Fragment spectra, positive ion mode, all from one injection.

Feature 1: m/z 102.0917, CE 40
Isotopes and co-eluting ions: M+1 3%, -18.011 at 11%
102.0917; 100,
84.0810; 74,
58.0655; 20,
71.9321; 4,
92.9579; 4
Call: The ion is C5H12NO+. Retention time: 2.8 min.
Fragment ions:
102.0917 C5H12NO+ precursor
84.0810 C5H10N+ (loss of H2O)
58.0655 C3H8N+ (loss of C2H4O)

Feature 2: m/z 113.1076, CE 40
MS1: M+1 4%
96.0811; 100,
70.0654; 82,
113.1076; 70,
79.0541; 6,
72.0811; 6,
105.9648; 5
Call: The ion is C6H13N2+. Retention time: 2.9 min.
Fragment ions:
113.1076 C6H13N2+ precursor
96.0811 C6H10N+ (loss of NH3)
72.0811 C4H10N+ (loss of C2H3N)
70.0654 C4H8N+ (loss of C2H5N)

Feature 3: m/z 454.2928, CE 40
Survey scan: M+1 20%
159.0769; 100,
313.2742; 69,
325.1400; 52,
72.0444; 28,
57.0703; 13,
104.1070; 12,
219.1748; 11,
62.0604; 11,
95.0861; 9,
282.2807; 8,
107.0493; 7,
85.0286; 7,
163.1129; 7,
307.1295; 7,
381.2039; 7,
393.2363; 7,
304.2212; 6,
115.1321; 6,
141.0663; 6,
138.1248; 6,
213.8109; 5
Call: LPE 16:0, C21H44NO7P, [M+H]+; lysophosphatidylethanolamine by its class-specific fragments. Retention time: 2.9 min.
Fragment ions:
381.2039 C17H34O7P+ (loss of C4H11N)
313.2742 C19H37O3+
282.2807 C18H36NO+
219.1748 C15H23O+
163.1129 C11H15O+
107.0493 C7H7O+
95.0861 C7H11+
85.0286 C4H5O2+
72.0444 C3H6NO+
62.0604 C2H8NO+
57.0703 C4H9+

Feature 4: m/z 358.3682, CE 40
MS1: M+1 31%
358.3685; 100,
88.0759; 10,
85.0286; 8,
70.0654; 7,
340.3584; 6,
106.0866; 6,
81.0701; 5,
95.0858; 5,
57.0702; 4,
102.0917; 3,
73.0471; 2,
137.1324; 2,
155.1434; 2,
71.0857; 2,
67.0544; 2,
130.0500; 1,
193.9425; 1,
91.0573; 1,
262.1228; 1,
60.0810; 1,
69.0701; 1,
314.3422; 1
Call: Ion formula probably C22H48NO2+. Retention time: 2.8 min.
Candidates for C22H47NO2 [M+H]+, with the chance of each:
Stearyldiethanolamine, CCCCCCCCCCCCCCCCCCN(CCO)CCO, p=0.14
not listed, p=0.86
Fragment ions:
358.3685 C22H48NO2+ precursor
340.3584 C22H46NO+ (loss of H2O)
314.3422 C20H44NO+ (loss of C2H4O)
155.1434 C10H19O+
137.1324 C10H17+
106.0866 C4H12NO2+
102.0917 C5H12NO+
95.0858 C7H11+
88.0759 C4H10NO+
81.0701 C6H9+
71.0857 C5H11+
70.0654 C4H8N+
69.0701 C5H9+
67.0544 C5H7+
60.0810 C3H10N+
57.0702 C4H9+

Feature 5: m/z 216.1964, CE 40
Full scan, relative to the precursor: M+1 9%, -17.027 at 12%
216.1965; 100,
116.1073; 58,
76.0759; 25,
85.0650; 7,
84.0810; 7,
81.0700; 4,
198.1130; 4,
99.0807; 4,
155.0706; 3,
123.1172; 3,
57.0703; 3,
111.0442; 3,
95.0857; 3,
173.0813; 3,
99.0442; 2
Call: Level 3: related to the [M+H]+ ion of 4-Hydroxy-1-(2-hydroxyethyl)-2,2,6,6-tetramethylpiperidine, CC1(C)CC(O)CC(C)(C)N1CCO, with +CH2 (+14.0157 Da). That gives C12H25NO2 ([M+H]+). The formula is firmer than the structure. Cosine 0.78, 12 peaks. Retention time: 2.9 min.
Fragment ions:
216.1965 C12H26NO2+ precursor
123.1172 C9H15+ (loss of C3H11NO2)
116.1073 C6H14NO+
99.0807 C6H11O+
95.0857 C7H11+
85.0650 C5H9O+
84.0810 C5H10N+
81.0700 C6H9+
76.0759 C3H10NO+
57.0703 C4H9+

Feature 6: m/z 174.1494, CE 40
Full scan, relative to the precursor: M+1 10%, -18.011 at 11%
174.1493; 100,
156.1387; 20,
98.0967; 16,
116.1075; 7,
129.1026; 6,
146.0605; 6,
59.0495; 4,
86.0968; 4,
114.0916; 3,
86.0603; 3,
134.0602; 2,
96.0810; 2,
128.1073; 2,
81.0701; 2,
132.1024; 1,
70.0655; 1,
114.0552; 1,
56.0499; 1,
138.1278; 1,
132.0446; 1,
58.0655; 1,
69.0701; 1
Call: The ion is C9H20NO2+. Retention time: 2.9 min.
Fragment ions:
174.1493 C9H20NO2+ precursor
156.1387 C9H18NO+ (loss of H2O)
138.1278 C9H16N+ (loss of 2 H2O)
132.1024 C6H14NO2+ (loss of C3H6)
128.1073 C7H14NO+ (loss of C2H6O)
116.1075 C6H14NO+ (loss of C3H6O)
114.0916 C6H12NO+ (loss of C3H8O)
98.0967 C6H12N+ (loss of C3H8O2)
96.0810 C6H10N+ (loss of C3H10O2)
86.0968 C5H12N+ (loss of C4H8O2)
86.0603 C4H8NO+ (loss of C5H12O)
81.0701 C6H9+ (loss of C3H11NO2)
70.0655 C4H8N+
69.0701 C5H9+
59.0495 C3H7O+
58.0655 C3H8N+
56.0499 C3H6N+

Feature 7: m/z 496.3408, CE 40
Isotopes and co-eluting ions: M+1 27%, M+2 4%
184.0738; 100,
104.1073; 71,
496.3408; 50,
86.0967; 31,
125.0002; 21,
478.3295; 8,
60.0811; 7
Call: lysophosphatidylcholine; LPC 16:0; C24H50NO7P; [M+H]+. Retention time: 2.8 min.
Fragment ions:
496.3408 C24H51NO7P+ precursor
478.3295 C24H49NO6P+ (loss of H2O)
184.0738 C5H15NO4P+
125.0002 C2H6O4P+
104.1073 C5H14NO+
86.0967 C5H12N+
60.0811 C3H10N+

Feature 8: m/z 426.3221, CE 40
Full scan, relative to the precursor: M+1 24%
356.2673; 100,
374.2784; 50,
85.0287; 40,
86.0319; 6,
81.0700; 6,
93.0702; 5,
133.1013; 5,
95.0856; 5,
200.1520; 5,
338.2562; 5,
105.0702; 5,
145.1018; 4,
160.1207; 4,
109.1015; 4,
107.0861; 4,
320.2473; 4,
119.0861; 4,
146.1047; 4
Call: Level 3: CAR 17:2;O | C24H43NO5 | [M+H]+. Retention time: 2.8 min.
Fragment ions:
145.1018 C11H13+
133.1013 C10H13+
119.0861 C9H11+
109.1015 C8H13+
107.0861 C8H11+
105.0702 C8H9+
95.0856 C7H11+
93.0702 C7H9+
85.0287 C4H5O2+
81.0700 C6H9+

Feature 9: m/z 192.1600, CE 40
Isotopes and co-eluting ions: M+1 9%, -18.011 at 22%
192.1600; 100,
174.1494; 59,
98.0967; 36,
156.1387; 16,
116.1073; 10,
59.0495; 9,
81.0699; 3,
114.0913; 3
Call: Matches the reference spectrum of Triisopropanolamine. Formula C9H21NO3, ion [M+H]+, structure CC(O)CN(CC(C)O)CC(C)O. Retention time: 2.9 min.
Fragment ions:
192.1600 C9H22NO3+ precursor
174.1494 C9H20NO2+ (loss of H2O)
156.1387 C9H18NO+ (loss of 2 H2O)
116.1073 C6H14NO+ (loss of C3H8O2)
114.0913 C6H12NO+ (loss of C3H10O2)
98.0967 C6H12N+ (loss of C3H10O3)
81.0699 C6H9+
59.0495 C3H7O+

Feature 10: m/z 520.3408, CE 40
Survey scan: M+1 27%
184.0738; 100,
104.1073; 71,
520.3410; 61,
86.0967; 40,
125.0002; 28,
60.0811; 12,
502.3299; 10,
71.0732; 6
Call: Fragments are those of a lysophosphatidylcholine. Mass fits LPC 18:2, C26H50NO7P, as [M+H]+. The chain is known only by its carbons and double bonds. Retention time: 2.9 min.
Fragment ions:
520.3410 C26H51NO7P+ precursor
502.3299 C26H49NO6P+ (loss of H2O)
184.0738 C5H15NO4P+
125.0002 C2H6O4P+
104.1073 C5H14NO+
86.0967 C5H12N+
60.0811 C3H10N+

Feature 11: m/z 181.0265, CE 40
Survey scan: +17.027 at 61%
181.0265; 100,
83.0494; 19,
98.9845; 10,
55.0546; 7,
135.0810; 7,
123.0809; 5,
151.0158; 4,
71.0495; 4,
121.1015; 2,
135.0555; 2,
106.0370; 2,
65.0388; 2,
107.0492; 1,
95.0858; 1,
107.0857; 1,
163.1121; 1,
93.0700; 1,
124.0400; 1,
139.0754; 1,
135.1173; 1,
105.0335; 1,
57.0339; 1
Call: The ion is C5H10O5P+. This ion alone may not settle the call. Retention time: 2.9 min.
Fragment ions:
181.0265 C5H10O5P+ precursor
151.0158 C4H8O4P+ (loss of CH2O)
98.9845 H4O4P+ (loss of C5H6O)
83.0494 C5H7O+ (loss of H3PO4)
71.0495 C4H7O+
65.0388 C5H5+
57.0339 C3H5O+
55.0546 C4H7+

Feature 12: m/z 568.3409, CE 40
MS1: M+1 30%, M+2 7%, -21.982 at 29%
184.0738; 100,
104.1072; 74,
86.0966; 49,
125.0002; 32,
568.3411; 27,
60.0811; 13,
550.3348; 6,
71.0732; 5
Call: lysophosphatidylcholine; LPC 22:6; C30H50NO7P; [M+H]+. Retention time: 2.8 min.
Fragment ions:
568.3411 C30H51NO7P+ precursor
184.0738 C5H15NO4P+
125.0002 C2H6O4P+
104.1072 C5H14NO+
86.0966 C5H12N+
60.0811 C3H10N+

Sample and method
Instrument: Thermo Q Exactive HF-X Orbitrap
Method: positive ion data-dependent MS/MS
Run type: pooled QC
This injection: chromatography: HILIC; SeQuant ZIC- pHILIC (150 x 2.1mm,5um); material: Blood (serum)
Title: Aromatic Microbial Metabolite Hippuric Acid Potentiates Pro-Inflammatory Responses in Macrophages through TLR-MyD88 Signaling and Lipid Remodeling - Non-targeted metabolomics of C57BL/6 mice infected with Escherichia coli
